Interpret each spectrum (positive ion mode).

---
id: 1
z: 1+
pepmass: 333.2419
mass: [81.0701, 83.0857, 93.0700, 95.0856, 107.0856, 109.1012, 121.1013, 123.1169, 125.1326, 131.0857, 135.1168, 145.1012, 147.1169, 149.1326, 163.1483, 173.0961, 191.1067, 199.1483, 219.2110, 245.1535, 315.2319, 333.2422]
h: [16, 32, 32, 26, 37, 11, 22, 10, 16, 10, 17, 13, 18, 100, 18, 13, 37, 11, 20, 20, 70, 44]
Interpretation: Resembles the [M+H-H2O]+ spectrum of FA 18:3;O (m/z 277.2162); the precursor differs by +C3H4O. That gives C21H33O3+. Treat the relationship as a lead only. RT 1119 s.
Annotated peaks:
333.2422 = C21H33O3+ precursor
315.2319 = C21H31O2+ (loss of H2O)
199.1483 = C15H19+ (loss of C6H14O3)
163.1483 = C12H19+ (loss of C9H14O3)
149.1326 = C11H17+ (loss of C10H16O3)
147.1169 = C11H15+ (loss of C10H18O3)
145.1012 = C11H13+ (loss of C10H20O3)
135.1168 = C10H15+ (loss of C11H18O3)
131.0857 = C10H11+
123.1169 = C9H15+
121.1013 = C9H13+
109.1012 = C8H13+
107.0856 = C8H11+
95.0856 = C7H11+
93.0700 = C7H9+
83.0857 = C6H11+
81.0701 = C6H9+

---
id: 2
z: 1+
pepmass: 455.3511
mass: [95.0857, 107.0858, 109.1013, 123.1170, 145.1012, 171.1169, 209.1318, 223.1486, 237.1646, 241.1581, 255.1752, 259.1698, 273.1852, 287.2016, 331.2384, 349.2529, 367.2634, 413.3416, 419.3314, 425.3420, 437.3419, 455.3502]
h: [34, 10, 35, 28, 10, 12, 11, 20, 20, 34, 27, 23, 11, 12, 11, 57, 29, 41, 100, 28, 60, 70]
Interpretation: Tentative composition C30H47O3+. Confidence 0.69. RT 1122 s.
Annotated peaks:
455.3502 = C30H47O3+ precursor
437.3419 = C30H45O2+ (loss of H2O)
425.3420 = C29H45O2+ (loss of CH2O)
419.3314 = C30H43O+ (loss of 2 H2O)
413.3416 = C28H45O2+ (loss of C2H2O)
367.2634 = C25H35O2+ (loss of C5H12O)
287.2016 = C19H27O2+ (loss of C11H20O)
273.1852 = C18H25O2+ (loss of C12H22O)
259.1698 = C17H23O2+ (loss of C13H24O)
255.1752 = C18H23O+
241.1581 = C17H21O+
237.1646 = C18H21+
223.1486 = C17H19+
209.1318 = C16H17+
171.1169 = C13H15+
145.1012 = C11H13+
123.1170 = C9H15+
109.1013 = C8H13+
107.0858 = C8H11+
95.0857 = C7H11+

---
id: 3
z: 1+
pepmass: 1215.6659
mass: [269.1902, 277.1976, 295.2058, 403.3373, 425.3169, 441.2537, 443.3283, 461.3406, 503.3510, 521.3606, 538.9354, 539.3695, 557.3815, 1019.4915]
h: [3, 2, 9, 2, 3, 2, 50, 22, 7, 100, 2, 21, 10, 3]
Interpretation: Unknown. RT 1126 s.

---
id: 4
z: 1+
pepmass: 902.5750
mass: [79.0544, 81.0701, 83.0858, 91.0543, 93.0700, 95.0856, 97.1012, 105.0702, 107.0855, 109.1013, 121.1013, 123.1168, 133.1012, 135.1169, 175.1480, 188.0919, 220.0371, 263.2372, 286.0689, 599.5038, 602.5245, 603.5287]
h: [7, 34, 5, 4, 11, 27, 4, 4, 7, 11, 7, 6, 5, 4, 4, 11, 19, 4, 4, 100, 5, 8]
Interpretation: Likely formula C47H84NO13P ([M+H]+, ion C47H85NO13P+). Class: Glycerophospholipids. Confidence 0.98. RT 1127 s.
Annotated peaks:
599.5038 = C39H67O4+
263.2372 = C18H31O+
220.0371 = C7H11NO5P+
188.0919 = C8H14NO4+
133.1012 = C10H13+
123.1168 = C9H15+
121.1013 = C9H13+
109.1013 = C8H13+
107.0855 = C8H11+
105.0702 = C8H9+
97.1012 = C7H13+
95.0856 = C7H11+
93.0700 = C7H9+
91.0543 = C7H7+
83.0858 = C6H11+
81.0701 = C6H9+
79.0544 = C6H7+
Chance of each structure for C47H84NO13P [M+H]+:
CCCCCC=CCC=CCCCCCCCC(=O)OCC(COP(=O)(O)OCCNCC1(O)OCC(O)C(O)C1O)OC(=O)CCCCCCCC=CCC=CCCCCC (in silico): 0.16
none of these: 0.84

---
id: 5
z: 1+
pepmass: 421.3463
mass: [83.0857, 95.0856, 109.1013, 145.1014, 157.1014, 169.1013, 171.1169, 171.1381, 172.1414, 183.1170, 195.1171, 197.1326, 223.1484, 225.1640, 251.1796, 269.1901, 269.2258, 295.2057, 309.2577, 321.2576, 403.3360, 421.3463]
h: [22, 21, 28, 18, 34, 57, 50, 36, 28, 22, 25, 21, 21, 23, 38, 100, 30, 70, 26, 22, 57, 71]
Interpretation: The ion is C30H45O+. Confidence 0.99. RT 1129 s.
Annotated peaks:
421.3463 = C30H45O+ precursor
403.3360 = C30H43+ (loss of H2O)
321.2576 = C24H33+ (loss of C6H12O)
309.2577 = C23H33+ (loss of C7H12O)
295.2057 = C21H27O+ (loss of C9H18)
269.2258 = C20H29+ (loss of C10H16O)
269.1901 = C19H25O+ (loss of C11H20)
251.1796 = C19H23+ (loss of C11H22O)
225.1640 = C17H21+ (loss of C13H24O)
223.1484 = C17H19+ (loss of C13H26O)
197.1326 = C15H17+
195.1171 = C15H15+
183.1170 = C14H15+
171.1169 = C13H15+
169.1013 = C13H13+
157.1014 = C12H13+
145.1014 = C11H13+
109.1013 = C8H13+
95.0856 = C7H11+
83.0857 = C6H11+

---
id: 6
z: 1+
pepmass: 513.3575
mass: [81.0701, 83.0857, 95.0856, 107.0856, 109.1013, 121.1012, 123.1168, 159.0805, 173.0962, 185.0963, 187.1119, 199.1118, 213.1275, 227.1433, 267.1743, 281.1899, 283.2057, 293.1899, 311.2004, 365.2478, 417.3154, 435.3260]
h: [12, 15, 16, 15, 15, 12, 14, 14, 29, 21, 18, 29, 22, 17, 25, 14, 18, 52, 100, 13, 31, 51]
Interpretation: The ion is C32H49O5+. Confidence 0.99. RT 1131 s.
Annotated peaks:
435.3260 = C30H43O2+ (loss of C2H6O3)
417.3154 = C30H41O+ (loss of C2H8O4)
365.2478 = C25H33O2+ (loss of C7H16O3)
311.2004 = C21H27O2+
293.1899 = C21H25O+
283.2057 = C20H27O+
281.1899 = C20H25O+
267.1743 = C19H23O+
227.1433 = C16H19O+
213.1275 = C15H17O+
199.1118 = C14H15O+
187.1119 = C13H15O+
185.0963 = C13H13O+
173.0962 = C12H13O+
159.0805 = C11H11O+
123.1168 = C9H15+
121.1012 = C9H13+
109.1013 = C8H13+
107.0856 = C8H11+
95.0856 = C7H11+
83.0857 = C6H11+
81.0701 = C6H9+

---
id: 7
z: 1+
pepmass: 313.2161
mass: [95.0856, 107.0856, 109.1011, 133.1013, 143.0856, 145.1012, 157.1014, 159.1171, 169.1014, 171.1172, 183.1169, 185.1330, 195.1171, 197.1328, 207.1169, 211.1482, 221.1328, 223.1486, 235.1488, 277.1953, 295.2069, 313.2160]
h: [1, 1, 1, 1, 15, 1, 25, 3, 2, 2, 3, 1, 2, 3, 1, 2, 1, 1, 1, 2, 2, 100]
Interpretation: The ion is C21H29O2+. Confidence 0.95. RT 1131 s.
Annotated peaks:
313.2160 = C21H29O2+ precursor
295.2069 = C21H27O+ (loss of H2O)
277.1953 = C21H25+ (loss of 2 H2O)
211.1482 = C16H19+ (loss of C5H10O2)
197.1328 = C15H17+ (loss of C6H12O2)
195.1171 = C15H15+ (loss of C6H14O2)
183.1169 = C14H15+ (loss of C7H14O2)
171.1172 = C13H15+ (loss of C8H14O2)
169.1014 = C13H13+ (loss of C8H16O2)
159.1171 = C12H15+ (loss of C9H14O2)
157.1014 = C12H13+ (loss of C9H16O2)
145.1012 = C11H13+ (loss of C10H16O2)
143.0856 = C11H11+ (loss of C10H18O2)
95.0856 = C7H11+

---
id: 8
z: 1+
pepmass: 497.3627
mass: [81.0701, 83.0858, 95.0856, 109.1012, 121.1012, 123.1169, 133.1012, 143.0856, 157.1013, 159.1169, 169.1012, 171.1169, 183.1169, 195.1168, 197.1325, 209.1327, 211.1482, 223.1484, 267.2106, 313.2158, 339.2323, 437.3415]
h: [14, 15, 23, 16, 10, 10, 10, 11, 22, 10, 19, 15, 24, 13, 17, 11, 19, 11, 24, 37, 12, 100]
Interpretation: The ion is C32H49O4+. Confidence 0.94. RT 1131 s.
Annotated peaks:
437.3415 = C30H45O2+ (loss of C2H4O2)
339.2323 = C23H31O2+ (loss of C9H18O2)
313.2158 = C21H29O2+ (loss of C11H20O2)
267.2106 = C20H27+
223.1484 = C17H19+
211.1482 = C16H19+
209.1327 = C16H17+
197.1325 = C15H17+
195.1168 = C15H15+
183.1169 = C14H15+
171.1169 = C13H15+
169.1012 = C13H13+
159.1169 = C12H15+
157.1013 = C12H13+
143.0856 = C11H11+
133.1012 = C10H13+
123.1169 = C9H15+
121.1012 = C9H13+
109.1012 = C8H13+
95.0856 = C7H11+
83.0858 = C6H11+
81.0701 = C6H9+

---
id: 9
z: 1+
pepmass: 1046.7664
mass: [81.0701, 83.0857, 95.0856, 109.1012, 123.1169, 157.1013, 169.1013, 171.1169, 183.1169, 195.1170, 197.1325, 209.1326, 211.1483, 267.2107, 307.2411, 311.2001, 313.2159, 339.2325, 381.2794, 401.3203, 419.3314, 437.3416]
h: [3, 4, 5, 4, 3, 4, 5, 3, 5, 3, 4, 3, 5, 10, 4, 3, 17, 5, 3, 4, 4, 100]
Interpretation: No confident match or formula. RT 1132 s.

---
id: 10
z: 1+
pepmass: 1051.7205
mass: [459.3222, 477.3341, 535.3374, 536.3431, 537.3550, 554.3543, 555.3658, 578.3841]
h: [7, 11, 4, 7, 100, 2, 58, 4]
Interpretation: Unassigned. RT 1132 s.

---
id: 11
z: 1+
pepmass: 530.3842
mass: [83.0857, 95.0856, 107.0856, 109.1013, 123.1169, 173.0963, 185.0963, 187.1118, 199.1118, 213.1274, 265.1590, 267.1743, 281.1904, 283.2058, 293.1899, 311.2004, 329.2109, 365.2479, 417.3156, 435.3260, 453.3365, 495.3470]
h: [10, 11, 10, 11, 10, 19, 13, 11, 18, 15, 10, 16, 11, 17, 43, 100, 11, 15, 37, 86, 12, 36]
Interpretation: Likely formula C32H48O5 ([M+NH4]+, ion C32H52NO5+). Confidence 0.92. RT 1134 s.
Annotated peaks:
495.3470 = C32H47O4+ (loss of H2O + NH3)
453.3365 = C30H45O3+ (loss of C2H7NO2)
435.3260 = C30H43O2+ (loss of C2H9NO3)
417.3156 = C30H41O+ (loss of C2H11NO4)
329.2109 = C21H29O3+
311.2004 = C21H27O2+
283.2058 = C20H27O+
281.1904 = C20H25O+
267.1743 = C19H23O+
265.1590 = C19H21O+
213.1274 = C15H17O+
199.1118 = C14H15O+
187.1118 = C13H15O+
185.0963 = C13H13O+
173.0963 = C12H13O+
123.1169 = C9H15+
109.1013 = C8H13+
107.0856 = C8H11+
95.0856 = C7H11+
83.0857 = C6H11+

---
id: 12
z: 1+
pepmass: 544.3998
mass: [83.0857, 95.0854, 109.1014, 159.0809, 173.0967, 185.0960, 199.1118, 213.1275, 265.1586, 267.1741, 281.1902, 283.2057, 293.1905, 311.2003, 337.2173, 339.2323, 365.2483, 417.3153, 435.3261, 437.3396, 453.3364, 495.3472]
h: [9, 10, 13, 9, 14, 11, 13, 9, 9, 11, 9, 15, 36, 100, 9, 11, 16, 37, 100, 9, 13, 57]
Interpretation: Likely formula C33H50O5 ([M+NH4]+, ion C33H54NO5+). Confidence 0.95. RT 1134 s.
Annotated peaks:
495.3472 = C32H47O4+ (loss of CH7NO)
453.3364 = C30H45O3+ (loss of C3H9NO2)
435.3261 = C30H43O2+ (loss of C3H11NO3)
417.3153 = C30H41O+ (loss of C3H13NO4)
339.2323 = C23H31O2+
311.2003 = C21H27O2+
293.1905 = C21H25O+
283.2057 = C20H27O+
281.1902 = C20H25O+
267.1741 = C19H23O+
265.1586 = C19H21O+
213.1275 = C15H17O+
199.1118 = C14H15O+
185.0960 = C13H13O+
173.0967 = C12H13O+
159.0809 = C11H11O+
109.1014 = C8H13+
95.0854 = C7H11+
83.0857 = C6H11+

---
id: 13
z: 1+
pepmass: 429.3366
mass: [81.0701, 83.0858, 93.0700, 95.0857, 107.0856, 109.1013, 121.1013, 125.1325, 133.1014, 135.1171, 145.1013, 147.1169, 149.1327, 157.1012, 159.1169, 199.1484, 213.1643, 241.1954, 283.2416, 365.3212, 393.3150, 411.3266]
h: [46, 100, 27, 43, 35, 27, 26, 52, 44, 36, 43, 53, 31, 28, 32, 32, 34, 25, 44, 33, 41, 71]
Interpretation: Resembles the [M+H]+ spectrum of Ergosterol (CC(C)C(C)C=CC(C)C1CCC2C3=CC=C4CC(O)CCC4(C)C3CCC21C, m/z 397.3465); the precursor differs by +O2. So [M+H]+ of C28H44O3. Treat the relationship as a lead only. RT 1135 s.
Annotated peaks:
411.3266 = C28H43O2+ (loss of H2O)
213.1643 = C16H21+
199.1484 = C15H19+
159.1169 = C12H15+
157.1012 = C12H13+
149.1327 = C11H17+
147.1169 = C11H15+
145.1013 = C11H13+
135.1171 = C10H15+
133.1014 = C10H13+
125.1325 = C9H17+
121.1013 = C9H13+
109.1013 = C8H13+
107.0856 = C8H11+
95.0857 = C7H11+
93.0700 = C7H9+
83.0858 = C6H11+
81.0701 = C6H9+

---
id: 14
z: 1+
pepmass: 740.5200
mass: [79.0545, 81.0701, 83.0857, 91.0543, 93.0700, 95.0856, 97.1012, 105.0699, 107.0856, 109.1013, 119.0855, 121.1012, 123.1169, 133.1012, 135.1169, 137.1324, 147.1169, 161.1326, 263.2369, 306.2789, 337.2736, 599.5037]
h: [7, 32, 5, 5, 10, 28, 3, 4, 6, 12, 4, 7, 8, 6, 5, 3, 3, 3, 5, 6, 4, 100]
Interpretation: [M+H]+ of PE 36:4, C41H74NO8P (rule-based lipid annotation). RT 1138 s.
Annotated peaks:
599.5037 = C39H67O4+ (loss of C2H8NO4P)
337.2736 = C21H37O3+
306.2789 = C20H36NO+
263.2369 = C18H31O+
135.1169 = C10H15+
133.1012 = C10H13+
123.1169 = C9H15+
121.1012 = C9H13+
109.1013 = C8H13+
107.0856 = C8H11+
95.0856 = C7H11+
93.0700 = C7H9+
91.0543 = C7H7+
83.0857 = C6H11+
81.0701 = C6H9+
79.0545 = C6H7+

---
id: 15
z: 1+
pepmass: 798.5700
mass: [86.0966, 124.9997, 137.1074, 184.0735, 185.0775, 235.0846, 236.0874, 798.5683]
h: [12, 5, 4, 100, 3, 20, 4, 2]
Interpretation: Not annotated. RT 1138 s.

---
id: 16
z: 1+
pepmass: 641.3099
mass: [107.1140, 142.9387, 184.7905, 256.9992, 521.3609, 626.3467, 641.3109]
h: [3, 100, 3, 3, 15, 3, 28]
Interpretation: Unassigned. RT 1141 s.

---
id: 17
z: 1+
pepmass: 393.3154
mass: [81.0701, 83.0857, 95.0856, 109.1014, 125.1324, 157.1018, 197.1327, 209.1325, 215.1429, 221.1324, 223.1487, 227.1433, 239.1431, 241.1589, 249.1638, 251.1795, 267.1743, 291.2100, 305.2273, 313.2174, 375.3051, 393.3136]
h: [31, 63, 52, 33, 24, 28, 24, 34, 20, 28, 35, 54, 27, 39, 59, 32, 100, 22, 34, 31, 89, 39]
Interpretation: The ion is C28H41O+. Confidence 1.00. RT 1142 s.
Annotated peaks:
393.3136 = C28H41O+ precursor
375.3051 = C28H39+ (loss of H2O)
305.2273 = C23H29+ (loss of C5H12O)
291.2100 = C22H27+ (loss of C6H14O)
267.1743 = C19H23O+ (loss of C9H18)
251.1795 = C19H23+ (loss of C9H18O)
249.1638 = C19H21+ (loss of C9H20O)
241.1589 = C17H21O+ (loss of C11H20)
239.1431 = C17H19O+ (loss of C11H22)
227.1433 = C16H19O+ (loss of C12H22)
223.1487 = C17H19+ (loss of C11H22O)
221.1324 = C17H17+ (loss of C11H24O)
215.1429 = C15H19O+ (loss of C13H22)
209.1325 = C16H17+ (loss of C12H24O)
197.1327 = C15H17+ (loss of C13H24O)
157.1018 = C12H13+
125.1324 = C9H17+
109.1014 = C8H13+
95.0856 = C7H11+
83.0857 = C6H11+
81.0701 = C6H9+

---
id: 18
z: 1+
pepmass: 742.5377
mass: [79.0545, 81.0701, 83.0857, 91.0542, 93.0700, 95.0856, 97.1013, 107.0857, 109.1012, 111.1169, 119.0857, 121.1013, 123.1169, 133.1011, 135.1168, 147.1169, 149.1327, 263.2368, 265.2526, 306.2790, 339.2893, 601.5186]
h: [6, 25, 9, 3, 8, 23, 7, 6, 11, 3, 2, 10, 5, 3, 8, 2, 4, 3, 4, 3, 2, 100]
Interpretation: phosphatidylethanolamine; PE 36:3; C41H76NO8P; [M+H]+. RT 1144 s.
Annotated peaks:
601.5186 = C39H69O4+ (loss of C2H8NO4P)
135.1168 = C10H15+
123.1169 = C9H15+
121.1013 = C9H13+
109.1012 = C8H13+
107.0857 = C8H11+
97.1013 = C7H13+
95.0856 = C7H11+
93.0700 = C7H9+
83.0857 = C6H11+
81.0701 = C6H9+
79.0545 = C6H7+

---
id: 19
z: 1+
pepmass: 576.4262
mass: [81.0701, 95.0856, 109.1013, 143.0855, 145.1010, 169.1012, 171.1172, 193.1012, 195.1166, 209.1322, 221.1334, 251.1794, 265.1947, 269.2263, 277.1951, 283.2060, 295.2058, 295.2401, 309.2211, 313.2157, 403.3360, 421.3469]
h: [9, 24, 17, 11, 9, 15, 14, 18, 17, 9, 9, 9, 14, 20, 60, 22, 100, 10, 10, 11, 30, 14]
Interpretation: Likely formula C34H54O6 ([M+NH4]+, ion C34H58NO6+). Class: Steroids and steroid derivatives. Confidence 0.97. RT 1144 s.
Annotated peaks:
313.2157 = C21H29O2+
309.2211 = C22H29O+
295.2058 = C21H27O+
283.2060 = C20H27O+
277.1951 = C21H25+
269.2263 = C20H29+
265.1947 = C20H25+
251.1794 = C19H23+
221.1334 = C17H17+
209.1322 = C16H17+
195.1166 = C15H15+
193.1012 = C15H13+
171.1172 = C13H15+
169.1012 = C13H13+
145.1010 = C11H13+
143.0855 = C11H11+
109.1013 = C8H13+
95.0856 = C7H11+
81.0701 = C6H9+

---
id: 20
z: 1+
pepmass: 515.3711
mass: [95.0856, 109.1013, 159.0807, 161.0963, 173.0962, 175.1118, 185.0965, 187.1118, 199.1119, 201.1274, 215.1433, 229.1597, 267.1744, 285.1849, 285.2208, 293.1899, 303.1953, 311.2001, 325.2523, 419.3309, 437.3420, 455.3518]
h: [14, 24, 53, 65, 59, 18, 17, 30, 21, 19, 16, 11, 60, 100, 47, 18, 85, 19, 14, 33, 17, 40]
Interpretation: The ion is C32H51O5+. Confidence 0.92. RT 1145 s.
Annotated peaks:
455.3518 = C30H47O3+ (loss of C2H4O2)
437.3420 = C30H45O2+ (loss of C2H6O3)
419.3309 = C30H43O+ (loss of C2H8O4)
325.2523 = C23H33O+ (loss of C9H18O4)
311.2001 = C21H27O2+
303.1953 = C19H27O3+
285.2208 = C20H29O+
285.1849 = C19H25O2+
267.1744 = C19H23O+
229.1597 = C16H21O+
215.1433 = C15H19O+
201.1274 = C14H17O+
199.1119 = C14H15O+
187.1118 = C13H15O+
185.0965 = C13H13O+
175.1118 = C12H15O+
173.0962 = C12H13O+
161.0963 = C11H13O+
159.0807 = C11H11O+
109.1013 = C8H13+
95.0856 = C7H11+

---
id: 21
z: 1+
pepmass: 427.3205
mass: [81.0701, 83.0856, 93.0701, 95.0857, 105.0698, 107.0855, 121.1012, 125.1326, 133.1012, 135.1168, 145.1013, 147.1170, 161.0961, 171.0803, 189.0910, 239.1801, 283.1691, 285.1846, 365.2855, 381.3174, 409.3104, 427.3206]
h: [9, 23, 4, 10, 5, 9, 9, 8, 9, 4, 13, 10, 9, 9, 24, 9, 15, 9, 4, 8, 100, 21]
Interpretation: The ion is C28H43O3+. Confidence 0.99. RT 1145 s.
Annotated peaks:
427.3206 = C28H43O3+ precursor
409.3104 = C28H41O2+ (loss of H2O)
365.2855 = C26H37O+ (loss of C2H6O2)
285.1846 = C19H25O2+ (loss of C9H18O)
283.1691 = C19H23O2+ (loss of C9H20O)
239.1801 = C18H23+ (loss of C10H20O3)
189.0910 = C12H13O2+
171.0803 = C12H11O+
161.0961 = C11H13O+
147.1170 = C11H15+
145.1013 = C11H13+
135.1168 = C10H15+
133.1012 = C10H13+
125.1326 = C9H17+
121.1012 = C9H13+
107.0855 = C8H11+
105.0698 = C8H9+
95.0857 = C7H11+
83.0856 = C6H11+
81.0701 = C6H9+

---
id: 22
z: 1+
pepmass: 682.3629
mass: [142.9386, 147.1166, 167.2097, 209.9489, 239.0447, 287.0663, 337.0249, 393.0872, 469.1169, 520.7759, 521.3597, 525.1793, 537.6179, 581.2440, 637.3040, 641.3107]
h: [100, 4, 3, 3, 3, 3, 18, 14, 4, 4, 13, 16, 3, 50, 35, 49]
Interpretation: No confident match or formula. RT 1146 s.

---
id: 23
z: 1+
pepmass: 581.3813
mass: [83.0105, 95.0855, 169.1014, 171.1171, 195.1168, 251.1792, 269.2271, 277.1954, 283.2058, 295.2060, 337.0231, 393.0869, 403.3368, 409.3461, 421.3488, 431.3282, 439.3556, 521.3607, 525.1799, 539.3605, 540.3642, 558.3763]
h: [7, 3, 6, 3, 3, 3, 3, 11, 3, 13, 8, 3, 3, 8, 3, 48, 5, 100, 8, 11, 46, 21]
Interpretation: Likely formula C34H54O6 ([M+Na]+, ion C34H54NaO6+). Class: Steroids and steroid derivatives. Confidence 0.91. RT 1147 s.
Annotated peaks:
521.3607 = C32H50NaO4+ (loss of C2H4O2)
431.3282 = C29H44NaO+ (loss of C5H10O5)
295.2060 = C21H27O+
277.1954 = C21H25+
169.1014 = C13H13+
83.0105 = C2H4NaO2+

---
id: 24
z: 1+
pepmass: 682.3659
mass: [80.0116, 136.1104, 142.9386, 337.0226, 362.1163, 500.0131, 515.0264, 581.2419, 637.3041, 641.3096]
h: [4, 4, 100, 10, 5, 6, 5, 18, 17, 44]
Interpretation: No confident match or formula. RT 1147 s.

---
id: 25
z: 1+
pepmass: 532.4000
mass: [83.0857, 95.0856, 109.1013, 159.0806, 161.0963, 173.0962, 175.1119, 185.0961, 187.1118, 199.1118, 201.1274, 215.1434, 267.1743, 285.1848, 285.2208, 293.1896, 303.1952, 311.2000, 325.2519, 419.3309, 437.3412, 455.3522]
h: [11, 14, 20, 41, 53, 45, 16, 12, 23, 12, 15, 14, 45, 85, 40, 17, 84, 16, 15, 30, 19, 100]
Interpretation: Tentative composition C32H54NO5+. Confidence 0.78. RT 1148 s.
Annotated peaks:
455.3522 = C30H47O3+ (loss of C2H7NO2)
437.3412 = C30H45O2+ (loss of C2H9NO3)
419.3309 = C30H43O+ (loss of C2H11NO4)
325.2519 = C23H33O+
303.1952 = C19H27O3+
285.2208 = C20H29O+
285.1848 = C19H25O2+
267.1743 = C19H23O+
215.1434 = C15H19O+
201.1274 = C14H17O+
199.1118 = C14H15O+
187.1118 = C13H15O+
185.0961 = C13H13O+
175.1119 = C12H15O+
173.0962 = C12H13O+
161.0963 = C11H13O+
159.0806 = C11H11O+
109.1013 = C8H13+
95.0856 = C7H11+
83.0857 = C6H11+

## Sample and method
Organism: Fusarium culmorum
Instrument: Q-Exactive
Preparation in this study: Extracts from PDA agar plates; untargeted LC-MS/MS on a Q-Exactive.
Treatment: monoculture
Medium: PDA agar
Study: Fusarium - Serratia Interaction
Tags: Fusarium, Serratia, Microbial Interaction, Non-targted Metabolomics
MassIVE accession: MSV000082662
